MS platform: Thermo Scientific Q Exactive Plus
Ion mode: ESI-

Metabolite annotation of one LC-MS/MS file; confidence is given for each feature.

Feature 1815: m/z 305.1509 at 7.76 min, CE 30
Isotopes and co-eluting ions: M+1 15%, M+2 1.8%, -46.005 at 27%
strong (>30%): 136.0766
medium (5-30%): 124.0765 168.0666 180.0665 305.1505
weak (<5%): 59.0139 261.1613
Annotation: The ion is C16H21N2O4-.
Peaks: 305.1505: precursor; 180.0665: C9H10NO3-; 168.0666: C8H10NO3-; 136.0766: C8H10NO-; 124.0765: C7H10NO-

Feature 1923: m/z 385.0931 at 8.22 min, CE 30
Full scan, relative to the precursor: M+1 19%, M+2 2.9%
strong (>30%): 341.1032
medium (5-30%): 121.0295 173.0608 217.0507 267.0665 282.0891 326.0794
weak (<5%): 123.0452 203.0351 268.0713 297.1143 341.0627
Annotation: Ion C20H17O8-, likely [M-H]- of C20H18O8; structure open.
Peaks: 341.1032: C19H17O6- (CO2 lost); 326.0794: C18H14O6-•; 282.0891: C17H14O4-•; 267.0665: C16H11O4-; 217.0507: C12H9O4-; 203.0351: C11H7O4-; 173.0608: C11H9O2-; 123.0452: C7H7O2-; 121.0295: C7H5O2-
Structure candidates for C20H18O8 [M-H]-, most likely first: COc1cc(C2c3cc(O)c(OC)cc3C=C(C(=O)O)C2C(=O)O)ccc1O 8%; COc1cc(C=C(C(=O)O)c2c(C=CC(=O)O)ccc(OC)c2O)ccc1O 3%; COc1cc(C=C(C(=O)O)C(=Cc2ccc(O)c(OC)c2)C(=O)O)ccc1O 3%; none of these 86%

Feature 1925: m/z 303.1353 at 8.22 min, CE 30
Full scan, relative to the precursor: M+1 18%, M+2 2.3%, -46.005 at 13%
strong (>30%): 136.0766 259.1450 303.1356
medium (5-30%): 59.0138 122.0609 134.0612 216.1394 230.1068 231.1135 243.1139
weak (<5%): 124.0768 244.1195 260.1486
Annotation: The ion is C16H19N2O4-.
Peaks: 303.1356: precursor; 259.1450: C15H19N2O2- (CO2 lost); 243.1139: C14H15N2O2- (C2H4O2 lost); 231.1135: C13H15N2O2- (C3H4O2 lost); 216.1394: C14H18NO- (C2HNO3 lost); 136.0766: C8H10NO-; 134.0612: C8H8NO-; 124.0768: C7H10NO-; 122.0609: C7H8NO-; 59.0138: C2H3O2-

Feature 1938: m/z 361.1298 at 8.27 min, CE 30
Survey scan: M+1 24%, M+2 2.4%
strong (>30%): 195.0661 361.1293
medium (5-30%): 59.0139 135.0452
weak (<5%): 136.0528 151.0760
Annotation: Ion C19H21O7-, likely [M-H]- of C19H22O7; structure open.
Peaks: 361.1293: precursor; 195.0661: C10H11O4-; 151.0760: C9H11O2-; 135.0452: C8H7O2-; 59.0139: C2H3O2-

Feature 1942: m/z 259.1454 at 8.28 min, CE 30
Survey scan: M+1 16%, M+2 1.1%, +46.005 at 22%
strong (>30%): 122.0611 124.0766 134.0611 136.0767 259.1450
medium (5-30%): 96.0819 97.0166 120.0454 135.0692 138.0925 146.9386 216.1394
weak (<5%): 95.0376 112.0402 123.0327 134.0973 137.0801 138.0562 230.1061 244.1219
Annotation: The ion is C15H19N2O2-. May be an in-source fragment of 1925.
Peaks: 259.1450: precursor; 216.1394: C14H18NO- (HNCO lost); 138.0925: C8H12NO-; 138.0562: C7H8NO2-; 136.0767: C8H10NO-; 134.0973: C9H12N-; 134.0611: C8H8NO-; 124.0766: C7H10NO-; 122.0611: C7H8NO-; 120.0454: C7H6NO-; 96.0819: C6H10N-

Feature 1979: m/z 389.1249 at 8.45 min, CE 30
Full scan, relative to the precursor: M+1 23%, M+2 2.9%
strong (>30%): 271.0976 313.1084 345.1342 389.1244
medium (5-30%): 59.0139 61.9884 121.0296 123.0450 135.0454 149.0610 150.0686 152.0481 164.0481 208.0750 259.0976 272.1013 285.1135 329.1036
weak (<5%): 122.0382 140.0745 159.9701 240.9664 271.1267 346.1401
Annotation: The ion is C20H21O8-.
Peaks: 389.1244: precursor; 345.1342: C19H21O6- (CO2 lost); 329.1036: C18H17O6- (C2H4O2 lost); 313.1084: C18H17O5- (C2H4O3 lost); 285.1135: C17H17O4-; 271.0976: C16H15O4-; 259.0976: C15H15O4-; 149.0610: C9H9O2-; 135.0454: C8H7O2-; 123.0450: C7H7O2-; 121.0296: C7H5O2-; 59.0139: C2H3O2-

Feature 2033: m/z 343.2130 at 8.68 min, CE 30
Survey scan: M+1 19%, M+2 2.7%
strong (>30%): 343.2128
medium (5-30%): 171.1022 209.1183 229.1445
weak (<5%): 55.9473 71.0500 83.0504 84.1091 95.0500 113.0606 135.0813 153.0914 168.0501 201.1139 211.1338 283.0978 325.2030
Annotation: The ion is C18H31O6-. Class: Fatty Acyls.
Peaks: 343.2128: precursor; 325.2030: C18H29O5- (H2O lost); 229.1445: C12H21O4-; 211.1338: C12H19O3-; 209.1183: C12H17O3-; 201.1139: C10H17O4-; 171.1022: C9H15O3-; 153.0914: C9H13O2-; 135.0813: C9H11O-; 113.0606: C6H9O2-; 95.0500: C6H7O-; 83.0504: C5H7O-; 71.0500: C4H7O-

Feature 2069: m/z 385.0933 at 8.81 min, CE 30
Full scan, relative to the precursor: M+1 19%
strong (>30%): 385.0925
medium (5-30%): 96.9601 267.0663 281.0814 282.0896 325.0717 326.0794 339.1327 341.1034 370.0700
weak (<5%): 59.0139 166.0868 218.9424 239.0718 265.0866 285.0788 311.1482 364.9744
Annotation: The ion is C20H17O8-.
Peaks: 385.0925: precursor; 370.0700: C19H14O8-•; 341.1034: C19H17O6- (CO2 lost); 326.0794: C18H14O6-•; 325.0717: C18H13O6- (C2H4O2 lost); 282.0896: C17H14O4-•; 281.0814: C17H13O4-; 267.0663: C16H11O4-; 265.0866: C17H13O3-; 239.0718: C15H11O3-; 59.0139: C2H3O2-

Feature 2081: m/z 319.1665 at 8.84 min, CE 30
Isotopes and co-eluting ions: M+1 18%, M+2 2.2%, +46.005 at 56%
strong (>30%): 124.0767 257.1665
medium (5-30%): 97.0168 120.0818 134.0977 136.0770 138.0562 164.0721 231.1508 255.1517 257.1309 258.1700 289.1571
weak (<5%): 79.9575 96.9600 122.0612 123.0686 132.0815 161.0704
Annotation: Ion formula probably C17H23N2O4-.
Peaks: 257.1665: C16H21N2O- (CH2O3 lost); 231.1508: C14H19N2O- (C3H4O3 lost); 164.0721: C9H10NO2-; 138.0562: C7H8NO2-; 136.0770: C8H10NO-; 134.0977: C9H12N-; 124.0767: C7H10NO-; 122.0612: C7H8NO-; 120.0818: C8H10N-

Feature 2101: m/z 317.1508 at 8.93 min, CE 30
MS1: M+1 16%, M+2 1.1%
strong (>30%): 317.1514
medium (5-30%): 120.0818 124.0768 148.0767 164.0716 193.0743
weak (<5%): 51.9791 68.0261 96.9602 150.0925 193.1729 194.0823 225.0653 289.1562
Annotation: Ion formula probably C17H21N2O4-.
Peaks: 317.1514: precursor; 289.1562: C16H21N2O3- (CO lost); 194.0823: C10H12NO3-; 193.0743: C10H11NO3-•; 164.0716: C9H10NO2-; 150.0925: C9H12NO-; 148.0767: C9H10NO-; 124.0768: C7H10NO-; 120.0818: C8H10N-

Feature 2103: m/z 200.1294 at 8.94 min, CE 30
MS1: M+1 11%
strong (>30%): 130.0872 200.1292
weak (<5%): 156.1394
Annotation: Ion C10H18NO3-, likely [M-H]- of C10H19NO3; structure open. Class: Carboxylic acids and derivatives.
Peaks: 200.1292: precursor; 156.1394: C9H18NO- (CO2 lost); 130.0872: C6H12NO2- (C4H6O lost)
Structure candidates for C10H19NO3 [M-H]-, most likely first: C4:0 N-Acyl Leucine, CCCC(=O)NC(CC(C)C)C(=O)O 19%; N-butyryl-isoleucine, CCCC(=O)NC(C(=O)O)C(C)CC 3%; none of these 78%

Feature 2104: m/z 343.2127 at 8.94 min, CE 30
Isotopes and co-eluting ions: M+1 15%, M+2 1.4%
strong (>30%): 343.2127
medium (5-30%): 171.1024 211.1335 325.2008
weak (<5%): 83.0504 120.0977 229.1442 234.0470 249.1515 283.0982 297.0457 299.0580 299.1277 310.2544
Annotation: The ion is C18H31O6-.
Peaks: 343.2127: precursor; 325.2008: C18H29O5- (H2O lost); 229.1442: C12H21O4-; 211.1335: C12H19O3-; 171.1024: C9H15O3-; 83.0504: C5H7O-

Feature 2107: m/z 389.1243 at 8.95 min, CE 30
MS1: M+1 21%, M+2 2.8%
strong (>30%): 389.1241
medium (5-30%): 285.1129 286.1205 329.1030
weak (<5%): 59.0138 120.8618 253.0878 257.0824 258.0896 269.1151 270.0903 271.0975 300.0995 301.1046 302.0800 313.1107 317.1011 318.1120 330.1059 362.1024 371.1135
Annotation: The ion is C20H21O8-.
Peaks: 389.1241: precursor; 371.1135: C20H19O7- (H2O lost); 329.1030: C18H17O6- (C2H4O2 lost); 286.1205: C17H18O4-•; 285.1129: C17H17O4-; 271.0975: C16H15O4-; 270.0903: C16H14O4-•; 257.0824: C15H13O4-; 253.0878: C16H13O3-; 59.0138: C2H3O2-

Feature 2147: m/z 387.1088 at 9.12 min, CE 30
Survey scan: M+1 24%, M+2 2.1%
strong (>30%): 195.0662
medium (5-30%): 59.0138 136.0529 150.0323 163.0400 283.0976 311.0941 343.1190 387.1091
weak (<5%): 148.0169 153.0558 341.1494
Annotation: Ion C20H19O8-, likely [M-H]- of C20H20O8; structure open.
Peaks: 387.1091: precursor; 343.1190: C19H19O6- (CO2 lost); 283.0976: C17H15O4-; 195.0662: C10H11O4-; 163.0400: C9H7O3-; 59.0138: C2H3O2-

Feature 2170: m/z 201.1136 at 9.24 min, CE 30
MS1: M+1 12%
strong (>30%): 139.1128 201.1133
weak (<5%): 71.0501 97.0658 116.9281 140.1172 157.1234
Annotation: Ion C10H17O4-, likely [M-H]- of C10H18O4; structure open. Class: Fatty Acyls.
Peaks: 201.1133: precursor; 157.1234: C9H17O2- (CO2 lost); 139.1128: C9H15O- (CH2O3 lost); 97.0658: C6H9O-

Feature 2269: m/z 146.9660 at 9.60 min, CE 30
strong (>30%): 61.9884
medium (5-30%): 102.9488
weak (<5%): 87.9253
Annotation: Unknown.

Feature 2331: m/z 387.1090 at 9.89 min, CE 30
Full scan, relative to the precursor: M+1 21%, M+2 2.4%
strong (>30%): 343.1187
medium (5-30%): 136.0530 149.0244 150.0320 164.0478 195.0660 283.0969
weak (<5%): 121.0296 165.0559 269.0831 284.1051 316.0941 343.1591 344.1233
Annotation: Ion C20H19O8-, likely [M-H]- of C20H20O8; structure open.
Peaks: 343.1187: C19H19O6- (CO2 lost); 283.0969: C17H15O4-; 195.0660: C10H11O4-; 165.0559: C9H9O3-; 150.0320: C8H6O3-•; 149.0244: C8H5O3-; 136.0530: C8H8O2-•; 121.0296: C7H5O2-

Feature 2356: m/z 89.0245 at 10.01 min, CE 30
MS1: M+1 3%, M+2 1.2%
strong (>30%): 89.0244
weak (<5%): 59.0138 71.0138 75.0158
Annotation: Ion C3H5O3-, likely [M-H]- of C3H6O3; structure open.
Peaks: 89.0244: precursor; 71.0138: C3H3O2- (H2O lost); 59.0138: C2H3O2- (CH2O lost)
Structure candidates for C3H6O3 [M-H]-, most likely first: 2-(hydroxymethyl)oxiran-2-ol, OCC1(O)CO1 30%; Glyceraldehyde, O=CC(O)CO 10%; Dihydroxyacetone, O=C(CO)CO 7%; none of these 53%
